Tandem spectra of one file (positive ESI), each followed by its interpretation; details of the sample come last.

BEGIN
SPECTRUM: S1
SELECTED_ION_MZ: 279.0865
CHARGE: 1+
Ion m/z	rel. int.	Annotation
86.0965	52
103.1231	51
111.0441	372	C6H7O2+
145.0284	193	C9H5O2+
149.0235	41	C8H5O3+
149.0598	43	C9H9O2+
163.0752	62	C10H11O2+
177.0546	999	C10H9O3+
191.0699	162	C11H11O3+
193.0491	53	C10H9O4+
219.0652	487	C12H11O4+
221.0445	226	C11H9O5+
233.0777	51
233.1291	49
261.0762	183	C14H13O5+
261.1236	131
279.0862	796	precursor
END
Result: C14H15O6+; most likely C14H14O6 as [M+H]+. No structure assigned. Elutes at 190 s.
Possible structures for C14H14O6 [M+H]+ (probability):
COc1cc(C=CC(=O)O)ccc1OC(=O)CC(C)=O (in silico) (9%)
COc1cc(C=CC(=O)OC(=O)CC(C)=O)ccc1O (3%)
other (88%)

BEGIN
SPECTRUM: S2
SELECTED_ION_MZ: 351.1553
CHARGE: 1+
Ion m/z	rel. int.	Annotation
111.0440	41	C6H7O2+
130.1590	32
242.1037	25
260.1148	29
273.1214	27
289.1545	21	C16H21N2O3+
291.1335	25	C15H19N2O4+
301.1181	101	C16H17N2O4+
305.1481	23
315.1288	22
319.1287	530	C16H19N2O5+
333.1056	63
333.1447	127	C17H21N2O5+
351.1552	999	precursor
END
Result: Tentative composition C17H23N2O6+. Elutes at 190 s.

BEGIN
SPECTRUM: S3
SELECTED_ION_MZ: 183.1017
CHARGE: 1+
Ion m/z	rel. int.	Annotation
79.0544	44	C6H7+
81.0700	148	C6H9+
83.0493	45	C5H7O+
93.0699	382	C7H9+
95.0491	91	C6H7O+
95.0855	319	C7H11+
97.0648	469	C6H9O+
99.0440	715	C5H7O2+
101.0596	48	C5H9O2+
105.0699	54	C8H9+
109.0648	95	C7H9O+
109.1011	159	C8H13+
113.9636	124
119.0855	196	C9H11+
123.0803	550	C8H11O+
125.0596	999	C7H9O2+
127.0753	126	C7H11O2+
131.9742	64
133.0283	51
137.0599	101	C8H9O2+
137.0960	601	C9H13O+
141.0909	109	C8H13O2+
147.0804	212	C10H11O+
155.0703	112	C8H11O3+
155.1065	249	C9H15O2+
165.0545	246
165.0909	826	C10H13O2+
183.1004	569	precursor
END
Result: The ion is C10H15O3+. Elutes at 191 s.

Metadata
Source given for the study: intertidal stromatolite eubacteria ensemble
Instrument: Q Exactive
Method: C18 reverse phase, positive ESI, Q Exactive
Site: S2
Material: pool water (dissolved organic matter)
Setting: stromatolite barrage pool
Extract: methanol (100%)
Study: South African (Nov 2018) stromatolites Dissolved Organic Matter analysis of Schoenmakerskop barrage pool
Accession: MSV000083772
